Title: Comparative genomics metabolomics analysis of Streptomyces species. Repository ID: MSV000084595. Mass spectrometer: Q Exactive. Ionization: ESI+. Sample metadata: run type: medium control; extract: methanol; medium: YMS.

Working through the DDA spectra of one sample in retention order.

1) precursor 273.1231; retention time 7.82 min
strong (>30%): 273.1229 [C15H17N2O3+ precursor]
medium (5-30%): 182.0836 [C12H10N2+•] 195.0915 [C13H11N2+ loss of C2H6O3] 209.1071 [C14H13N2+ loss of CH2O2 + H2O] 225.1020 [C14H13N2O+ loss of CH4O2] 237.1019 [C15H13N2O+ loss of 2 H2O] 255.1124 [C15H15N2O2+ loss of H2O]
weak (<5%): 181.0757 [C12H9N2+ loss of C3H8O3] 183.0915 [C12H11N2+ loss of C3H6O3] 207.0914 [C14H11N2+ loss of CH6O3]
Annotation: C15H17N2O3+; most likely C15H16N2O3 as [M+H]+. No structure assigned. Class: Harmala alkaloids.
Structure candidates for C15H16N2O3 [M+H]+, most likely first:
- OCC(O)C(O)Cc1nccc2c1[nH]c1ccccc12 (in silico), p=0.19
- 4-(9H-Pyrido[3,4-b]indol-1-yl)-1,2,4-butanetriol, OCC(O)CC(O)c1nccc2c1[nH]c1ccccc12, p=0.04
- not listed, p=0.77

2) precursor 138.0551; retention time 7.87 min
strong (>30%): 94.0656 [C6H8N+ loss of CO2] 96.0448 [C5H6NO+ loss of C2H2O] 98.0604 116.9724 122.0602
medium (5-30%): 70.0294 [C3H4NO+ loss of C4H4O] 81.0341 [C5H5O+ loss of C2H3NO] 95.0860 98.0241 [C4H4NO2+ loss of C3H4] 129.9958
Annotation: Ion formula C7H8NO2+; adduct and structure open.

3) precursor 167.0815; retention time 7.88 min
strong (>30%): 83.0608 [C4H7N2+ loss of C4H4O2] 84.0448 [C4H6NO+ loss of C4H5NO] 125.0709 [C6H9N2O+ loss of C2H2O]
medium (5-30%): 80.0500 [C5H6N+ loss of C3H5NO2] 108.0448 [C6H6NO+ loss of C2H5NO] 108.0810 [C7H10N+ loss of CHNO2] 149.0702 [C8H9N2O+ loss of H2O] 167.0816 [C8H11N2O2+ precursor]
weak (<5%): 97.0763 107.0606 [C6H7N2+ loss of C2H4O2]
Annotation: Ion formula C8H11N2O2+; adduct and structure open.

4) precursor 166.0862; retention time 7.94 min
strong (>30%): 166.0861 [C9H12NO2+ precursor]
medium (5-30%): 120.0809 [C8H10N+ loss of CH2O2] 136.0756 [C8H10NO+ loss of CH2O]
weak (<5%): 80.0500 [C5H6N+ loss of C4H6O2] 87.0445 [C4H7O2+ loss of C5H5N] 108.0810 [C7H10N+ loss of C2H2O2] 109.0524 [C6H7NO+•] 110.0602 [C6H8NO+ loss of C3H4O] 124.0394 [C6H6NO2+ loss of C3H6] 148.0755 [C9H10NO+ loss of H2O]
Annotation: Ion formula C9H12NO2+; adduct and structure open.

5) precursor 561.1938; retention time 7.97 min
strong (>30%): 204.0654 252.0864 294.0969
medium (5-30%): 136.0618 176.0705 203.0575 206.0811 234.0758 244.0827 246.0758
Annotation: Unknown.

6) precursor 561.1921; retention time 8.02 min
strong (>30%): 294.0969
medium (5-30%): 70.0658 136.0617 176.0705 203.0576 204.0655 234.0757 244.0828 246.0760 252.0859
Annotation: Not annotated.

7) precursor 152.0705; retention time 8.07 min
strong (>30%): 152.0705 [C8H10NO2+ precursor]
medium (5-30%): 106.0654 [C7H8N+ loss of CH2O2] 110.0603 [C6H8NO+ loss of C2H2O] 110.0716 134.0600 [C8H8NO+ loss of H2O]
weak (<5%): 82.0656 [C5H8N+ loss of C3H2O2] 107.0494 [C7H7O+ loss of CH3NO] 109.0649 [C7H9O+ loss of HNCO] 124.0757 [C7H10NO+ loss of CO] 140.0704
Annotation: Ion formula C8H10NO2+; adduct and structure open.

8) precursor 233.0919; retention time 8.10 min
strong (>30%): 146.0600 [C9H8NO+ loss of C3H5NO2] 163.0865 [C9H11N2O+ loss of C3H2O2] 191.0814 [C10H11N2O2+ loss of C2H2O] 233.0921 [C12H13N2O3+ precursor]
medium (5-30%): 70.0658 [C4H8N+] 97.0400 [C4H5N2O+] 121.0761 [C7H9N2+] 145.0759 [C9H9N2+ loss of C3H4O3] 173.0709 [C10H9N2O+ loss of C2H4O2] 174.0548 [C10H8NO2+ loss of C2H5NO]
Annotation: C12H13N2O3+; most likely C12H12N2O3 as [M+H]+. No structure assigned.

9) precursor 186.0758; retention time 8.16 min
strong (>30%): 84.0450 [C4H6NO+] 126.0551 [C6H8NO2+ loss of C2H4O2]
medium (5-30%): 86.0970 [C5H12N+ loss of C3O4] 96.0448 [C5H6NO+ loss of C3H6O3] 98.0605 [C5H8NO+ loss of C3H4O3] 114.0553 [C5H8NO2+ loss of C3H4O2] 124.0395 [C6H6NO2+ loss of C2H6O2] 144.0655 [C6H10NO3+ loss of C2H2O] 168.0655 [C8H10NO3+ loss of H2O] 186.0757 [C8H12NO4+ precursor]
Annotation: Ion formula C8H12NO4+; adduct and structure open.
Structure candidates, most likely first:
- CC(=O)NC1C2OCC(O2)C(O)C1O as [M+H-H2O]+, p=0.06
- N-acetylglucosamine, CC(=O)NC1C(O)OC(CO)C(O)C1O as [M+H-2H2O]+, p=0.05
- CC(=O)NC1=CC(O)C(CO)OC1O as [M+H-H2O]+, p=0.03
- not listed, p=0.86

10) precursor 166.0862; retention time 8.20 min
strong (>30%): 126.0550 [C6H8NO2+ loss of C3H4]
medium (5-30%): 70.0658 [C4H8N+ loss of C5H4O2] 96.0448 [C5H6NO+ loss of C4H6O] 98.0604 [C5H8NO+ loss of C4H4O] 122.0238 [C6H4NO2+ loss of C3H8] 124.0394 [C6H6NO2+ loss of C3H6]
weak (<5%): 80.0500 [C5H6N+ loss of C4H6O2] 81.0340 84.0449 [C4H6NO+ loss of C5H6O] 122.0965 [C8H12N+ loss of CO2]
Annotation: Ion formula C9H12NO2+; adduct and structure open.

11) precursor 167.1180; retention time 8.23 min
strong (>30%): 83.0609 [C4H7N2+ loss of C5H8O] 125.0710 [C6H9N2O+ loss of C3H6] 149.1072 [C9H13N2+ loss of H2O] 167.1176 [C9H15N2O+ precursor]
medium (5-30%): 80.0500 [C5H6N+ loss of C4H9NO] 81.0452 [C4H5N2+ loss of C5H10O] 84.0449 [C4H6NO+ loss of C5H9N] 108.0446 [C6H6NO+ loss of C3H9N] 123.0918 [C7H11N2+ loss of C2H4O] 149.0705
Annotation: Ion formula C9H15N2O+; adduct and structure open.

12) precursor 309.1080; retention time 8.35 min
strong (>30%): 84.0450 [C4H6NO+] 126.0551 [C6H8NO2+]
medium (5-30%): 121.0650 [C8H9O+] 124.0395 [C6H6NO2+] 148.0393 [C8H6NO2+] 162.0547 [C9H8NO2+] 166.0499 [C8H8NO3+] 190.0498 [C10H8NO3+] 207.0764 [C10H11N2O3+] 249.0868 [C12H13N2O4+ loss of C2H4O2]
Annotation: C14H17N2O6+; most likely C14H16N2O6 as [M+H]+. No structure assigned.

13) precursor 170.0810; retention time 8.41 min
strong (>30%): 70.0658 [C4H8N+] 124.0759 [C7H10NO+ loss of CH2O2] 152.0705 [C8H10NO2+ loss of H2O] 152.1068 170.0805 [C8H12NO3+ precursor]
medium (5-30%): 96.0812 [C6H10N+ loss of C2H2O3] 110.0602 [C6H8NO+ loss of C2H4O2] 110.0967 111.0807 [C7H11O+ loss of CHNO2] 142.0862 [C7H12NO2+ loss of CO]
Annotation: Ion formula C8H12NO3+; adduct and structure open.

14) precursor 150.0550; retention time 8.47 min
strong (>30%): 82.0657 106.0655 [C7H8N+ loss of CO2] 110.0603 124.0758 134.0600 140.0705
medium (5-30%): 79.0548 [C6H7+ loss of C2HNO2] 96.0812 107.0494 [C7H7O+ loss of HNCO] 109.0526 [C6H7NO+•]
Annotation: Ion formula C8H8NO2+; adduct and structure open.

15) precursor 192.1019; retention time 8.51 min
strong (>30%): 121.0649 [C8H9O+ loss of C3H5NO] 150.0549 [C8H8NO2+ loss of C3H6] 192.1014 [C11H14NO2+ precursor]
medium (5-30%): 95.0496 [C6H7O+ loss of C5H7NO] 121.0286 [C7H5O2+ loss of C4H9N] 122.0602 [C7H8NO+ loss of C4H6O] 133.0758 146.0599 [C9H8NO+ loss of C2H6O] 150.0912 [C9H12NO+ loss of C2H2O] 174.0547
Annotation: Ion formula C11H14NO2+; adduct and structure open.

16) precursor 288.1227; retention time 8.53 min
strong (>30%): 158.0963 [C11H12N+] 184.0756 [C12H10NO+] 186.0911 [C12H12NO+]
medium (5-30%): 129.0699 [C10H9+] 141.0697 [C11H9+] 156.0807 [C11H10N+] 200.1068 [C13H14NO+ loss of C3H4O3] 228.1016 [C14H14NO2+ loss of C2H4O2] 229.0850 270.1119 [C16H16NO3+ loss of H2O]
Annotation: Level 4: C16H17NO4 | [M+H]+.

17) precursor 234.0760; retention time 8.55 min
strong (>30%): 146.0600 [C9H8NO+ loss of C3H4O3] 174.0549 [C10H8NO2+ loss of C2H4O2] 192.0654 [C10H10NO3+ loss of C2H2O] 234.0755 [C12H12NO4+ precursor]
medium (5-30%): 70.0658 [C4H8N+] 96.0448 [C5H6NO+] 118.0653 [C8H8N+] 162.0548 [C9H8NO2+ loss of C3H4O2] 188.0705 [C11H10NO2+ loss of CH2O2] 216.0654 [C12H10NO3+ loss of H2O]
Annotation: Ion formula C12H12NO4+; adduct and structure open.

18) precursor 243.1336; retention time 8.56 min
strong (>30%): 84.0449 [C4H6NO+] 86.0969 [C5H12N+] 114.0551 [C5H8NO2+] 122.0601 [C7H8NO+]
medium (5-30%): 70.0658 [C4H8N+] 94.0655 [C6H8N+] 132.1019 [C6H14NO2+] 183.0904 184.0757 197.1287 [C10H17N2O2+ loss of CH2O2]
Annotation: C11H19N2O4+; most likely C11H18N2O4 as [M+H]+. No structure assigned.

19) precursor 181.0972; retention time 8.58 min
strong (>30%): 164.0943 [C9H12N2O+•] 181.0968 [C9H13N2O2+ precursor]
medium (5-30%): 97.0764 [C5H9N2+ loss of C4H4O2] 98.0603 [C5H8NO+ loss of C4H5NO] 122.0602 [C7H8NO+ loss of C2H5NO] 135.0913 [C8H11N2+ loss of CH2O2] 136.0994 [C8H12N2+•] 139.0864 [C7H11N2O+ loss of C2H2O] 149.0708 [C8H9N2O+ loss of CH4O] 163.0863 [C9H11N2O+ loss of H2O]
Annotation: Ion formula C9H13N2O2+; adduct and structure open.

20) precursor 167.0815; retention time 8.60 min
strong (>30%): 83.0609 [C4H7N2+ loss of C4H4O2] 125.0710 [C6H9N2O+ loss of C2H2O]
medium (5-30%): 80.0500 [C5H6N+ loss of C3H5NO2] 81.0704 [C6H9+ loss of C2H2N2O2] 84.0449 [C4H6NO+ loss of C4H5NO] 108.0446 [C6H6NO+ loss of C2H5NO] 123.1169 140.0703 [C7H10NO2+ loss of HCN] 167.0810 [C8H11N2O2+ precursor]
weak (<5%): 107.0858
Annotation: Ion formula C8H11N2O2+; adduct and structure open.

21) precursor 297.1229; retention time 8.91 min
strong (>30%): 138.0549 [C7H8NO2+] 237.1021 [C15H13N2O+ loss of C2H4O2] 279.1125 [C17H15N2O2+ loss of H2O]
medium (5-30%): 110.0603 [C6H8NO+] 130.0652 [C9H8N+] 180.0655 [C9H10NO3+] 209.1075 [C14H13N2+ loss of C3H4O3] 238.0862 [C15H12NO2+ loss of C2H5NO] 297.1225 [C17H17N2O3+ precursor]
weak (<5%): 192.0807 [C14H10N+]
Annotation: C17H17N2O3+; most likely C17H16N2O3 as [M+H]+. No structure assigned.

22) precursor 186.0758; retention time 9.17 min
strong (>30%): 84.0449 [C4H6NO+] 126.0550 [C6H8NO2+ loss of C2H4O2] 158.0963
medium (5-30%): 98.0604 [C5H8NO+ loss of C3H4O3] 124.0394 [C6H6NO2+ loss of C2H6O2] 130.0499 [C5H8NO3+ loss of C3H4O] 141.0697 143.0730 144.0654 [C6H10NO3+ loss of C2H2O] 186.0758 [C8H12NO4+ precursor]
Annotation: Ion formula C8H12NO4+; adduct and structure open.
Structure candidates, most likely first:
- CC(=O)NC1C2OCC(O2)C(O)C1O as [M+H-H2O]+, p=0.06
- N-acetylglucosamine, CC(=O)NC1C(O)OC(CO)C(O)C1O as [M+H-2H2O]+, p=0.05
- CC(=O)NC1=CC(O)C(CO)OC1O as [M+H-H2O]+, p=0.03
- not listed, p=0.86

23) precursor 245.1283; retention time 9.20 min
strong (>30%): 121.0649 [C8H9O+] 187.0865 [C11H11N2O+ loss of C3H6O] 200.1069 [C13H14NO+ loss of CH3NO] 228.1016 [C14H14NO2+ loss of NH3]
medium (5-30%): 70.0657 [C4H8N+] 91.0546 [C7H7+] 93.0703 [C7H9+] 210.0549 228.0673 228.1211
Annotation: Ion formula C14H17N2O2+; adduct and structure open.

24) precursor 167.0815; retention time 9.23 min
strong (>30%): 83.0609 [C4H7N2+ loss of C4H4O2] 125.0710 [C6H9N2O+ loss of C2H2O]
medium (5-30%): 84.0449 [C4H6NO+ loss of C4H5NO] 97.0764 [C5H9N2+ loss of C3H2O2] 108.0446 [C6H6NO+ loss of C2H5NO] 121.1013 152.0943
weak (<5%): 80.0500 [C5H6N+ loss of C3H5NO2] 93.0703 [C7H9+ loss of CH2N2O2] 107.0858
Annotation: Ion formula C8H11N2O2+; adduct and structure open.

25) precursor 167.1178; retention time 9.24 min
strong (>30%): 125.0710 [C6H9N2O+ loss of C3H6] 167.1177 [C9H15N2O+ precursor]
medium (5-30%): 83.0609 [C4H7N2+ loss of C5H8O] 84.0449 [C4H6NO+ loss of C5H9N] 97.0764 [C5H9N2+ loss of C4H6O] 108.0446 [C6H6NO+ loss of C3H9N] 152.0943 [C8H12N2O+•]
weak (<5%): 93.0703 [C7H9+ loss of C2H6N2O] 121.1013 149.1074 [C9H13N2+ loss of H2O]
Annotation: Ion formula C9H15N2O+; adduct and structure open.

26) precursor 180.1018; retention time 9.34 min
strong (>30%): 120.0809 [C8H10N+ loss of C2H4O2] 180.1014 [C10H14NO2+ precursor]
medium (5-30%): 81.0340 [C5H5O+ loss of C5H9NO] 103.0545 [C8H7+ loss of C2H7NO2] 107.0858 [C8H11+ loss of C2H3NO2] 112.0759 [C6H10NO+ loss of C4H4O] 121.0648 [C8H9O+ loss of C2H5NO] 135.1167 138.0911 [C8H12NO+ loss of C2H2O] 162.0911 [C10H12NO+ loss of H2O]
Annotation: Ion formula C10H14NO2+; adduct and structure open.

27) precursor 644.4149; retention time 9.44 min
strong (>30%): 84.0813 [C5H10N+] 93.0704 [C7H9+] 95.0860 [C7H11+] 130.0863 [C6H12NO2+] 133.1013 [C10H13+] 159.1168 [C12H15+] 161.1325 [C12H17+] 187.1118 [C13H15O+] 203.1794 [C15H23+] 324.1439 [C16H22NO6+]
Annotation: Ion formula C37H58NO8+; adduct and structure open.

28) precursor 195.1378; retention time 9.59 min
strong (>30%): 107.0858 [C8H11+ loss of C4H8O2] 109.1015 [C8H13+ loss of C4H6O2] 121.1013 [C9H13+ loss of C3H6O2] 149.1325 [C11H17+ loss of CH2O2] 159.1168 [C12H15+ loss of 2 H2O] 177.1272 [C12H17O+ loss of H2O]
medium (5-30%): 83.0861 [C6H11+] 93.0703 [C7H9+] 95.0860 [C7H11+] 195.1371 [C12H19O2+ precursor]
Annotation: Ion formula C12H19O2+; adduct and structure open.

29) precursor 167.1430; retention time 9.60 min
strong (>30%): 73.0655 [C4H9O+ loss of C7H10] 81.0705 [C6H9+ loss of C5H10O] 93.0704 [C7H9+ loss of C4H10O] 95.0860 [C7H11+ loss of C4H8O] 107.0859 [C8H11+ loss of C3H8O] 109.1015 [C8H13+ loss of C3H6O] 121.1014 [C9H13+ loss of C2H6O] 149.1325 [C11H17+ loss of H2O]
medium (5-30%): 123.1170 [C9H15+ loss of C2H4O] 167.1430 [C11H19O+ precursor]
Annotation: Ion formula C11H19O+; adduct and structure open.

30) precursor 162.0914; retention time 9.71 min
strong (>30%): 120.0446 [C7H6NO+ loss of C3H6] 120.0810 [C8H10N+ loss of C2H2O] 144.0807 [C10H10N+ loss of H2O] 162.0911 [C10H12NO+ precursor]
medium (5-30%): 91.0547 [C7H7+ loss of C3H5NO] 106.0656 [C7H8N+ loss of C3H4O] 117.0700 [C9H9+ loss of CH3NO] 118.0655 [C8H8N+ loss of C2H4O] 134.0600 [C8H8NO+ loss of C2H4] 134.0962 [C9H12N+ loss of CO]
Annotation: Ion formula C10H12NO+; adduct and structure open.

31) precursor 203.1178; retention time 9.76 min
strong (>30%): 95.0859 [C7H11+] 105.0702 [C8H9+ loss of C4H6N2O] 109.1014 [C8H13+ loss of C4H2N2O] 119.0856 [C9H11+ loss of C3H4N2O] 133.1011 [C10H13+ loss of C2H2N2O] 147.1167 [C11H15+ loss of CN2O] 176.0705 186.0912 [C12H12NO+ loss of NH3]
medium (5-30%): 107.0858 [C8H11+ loss of C4H4N2O] 203.1184 [C12H15N2O+ precursor]
Annotation: Tentative composition C12H15N2O+.

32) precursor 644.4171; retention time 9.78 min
strong (>30%): 84.0813 [C5H10N+] 93.0704 [C7H9+] 95.0860 [C7H11+] 130.0864 [C6H12NO2+] 133.1013 [C10H13+] 159.1168 [C12H15+] 161.1324 [C12H17+] 203.1795 [C15H23+] 324.1437 [C16H22NO6+]
medium (5-30%): 187.1116 [C13H15O+]
Annotation: Ion formula C37H58NO8+; adduct and structure open.

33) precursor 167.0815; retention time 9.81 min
strong (>30%): 83.0609 [C4H7N2+ loss of C4H4O2] 84.0449 [C4H6NO+ loss of C4H5NO] 125.0710 [C6H9N2O+ loss of C2H2O]
medium (5-30%): 84.9602 93.0703 [C7H9+ loss of CH2N2O2] 107.0858 121.1013
weak (<5%): 108.0446 [C6H6NO+ loss of C2H5NO] 109.1014 167.0830 [C8H11N2O2+ precursor]
Annotation: Ion formula C8H11N2O2+; adduct and structure open.
Structure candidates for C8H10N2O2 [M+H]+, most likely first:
- N-(5-acetyl-1H-pyrrol-3-yl)acetamide, CC(=O)Nc1c[nH]c(C(C)=O)c1, p=0.08
- 1-(4-acetylpyrazin-1-yl)ethanone, CC(=O)N1C=CN(C(C)=O)C=C1, p=0.07
- not listed, p=0.85

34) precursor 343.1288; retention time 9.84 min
strong (>30%): 121.0650 [C8H9O+] 301.1181 [C16H17N2O4+ loss of C2H2O]
medium (5-30%): 93.0704 [C7H9+] 136.0757 [C8H10NO+] 138.0550 [C7H8NO2+] 147.0077 284.0918 [C16H14NO4+ loss of C2H5NO] 297.1233 [C17H17N2O3+ loss of CH2O2] 325.1173 343.1276 [C18H19N2O5+ precursor]
Annotation: C18H19N2O5+; most likely C18H18N2O5 as [M+H]+. No structure assigned.

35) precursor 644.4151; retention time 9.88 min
strong (>30%): 84.0813 [C5H10N+] 93.0704 [C7H9+] 95.0860 [C7H11+] 130.0864 [C6H12NO2+] 133.1012 [C10H13+] 159.1167 [C12H15+] 161.1325 [C12H17+] 203.1794 [C15H23+] 324.1440 [C16H22NO6+]
medium (5-30%): 121.1013 [C9H13+]
Annotation: Ion formula C37H58NO8+; adduct and structure open.

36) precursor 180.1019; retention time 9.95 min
strong (>30%): 138.0549 [C7H8NO2+ loss of C3H6] 162.0912 [C10H12NO+ loss of H2O] 180.1017 [C10H14NO2+ precursor]
medium (5-30%): 120.0446 [C7H6NO+ loss of C3H8O] 124.0394 [C6H6NO2+ loss of C4H8] 147.0677 [C9H9NO+•]
weak (<5%): 96.0448 [C5H6NO+ loss of C5H8O] 121.0649 [C8H9O+ loss of C2H5NO] 134.0964 [C9H12N+ loss of CH2O2] 146.0600 [C9H8NO+ loss of CH6O]
Annotation: C10H14NO2+; most likely C10H13NO2 as [M+H]+. No structure assigned.

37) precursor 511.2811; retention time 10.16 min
strong (>30%): 122.0603 [C7H8NO+] 139.0866 [C7H11N2O+] 164.0705 [C9H10NO2+] 183.0766 [C8H11N2O3+] 475.2585 [C29H35N2O4+ loss of 2 H2O] 493.2691 [C29H37N2O5+ loss of H2O]
medium (5-30%): 70.0658 [C4H8N+] 97.0765 [C5H9N2+] 140.0704 [C7H10NO2+] 181.0974 [C9H13N2O2+]
Annotation: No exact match. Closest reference: a known compound, CC(=O)C1C(C)CC2C1C=CC1C3CC=CC(=O)NCCCc4[nH]c(O)c(c4O)C(=O)C=CC3CC12 ([M+H]+ 493.2697), shifted by +18.0106 (+H2O). Ion formula C29H39N2O6+. Likely change: water added: a hydrated form, or a less dehydrated ion of the same compound. Treat the relationship as a lead only.

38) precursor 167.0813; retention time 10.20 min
strong (>30%): 83.0609 [C4H7N2+ loss of C4H4O2] 84.0449 [C4H6NO+ loss of C4H5NO] 125.0710 [C6H9N2O+ loss of C2H2O]
medium (5-30%): 83.0860 [C6H11+ loss of C2N2O2] 84.9602 93.0703 [C7H9+ loss of CH2N2O2] 107.0858 121.1013 149.0597 149.1324
Annotation: Ion formula C8H11N2O2+; adduct and structure open.
Structure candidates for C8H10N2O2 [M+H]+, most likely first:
- N-(5-acetyl-1H-pyrrol-3-yl)acetamide, CC(=O)Nc1c[nH]c(C(C)=O)c1, p=0.08
- 1-(4-acetylpyrazin-1-yl)ethanone, CC(=O)N1C=CN(C(C)=O)C=C1, p=0.07
- not listed, p=0.85
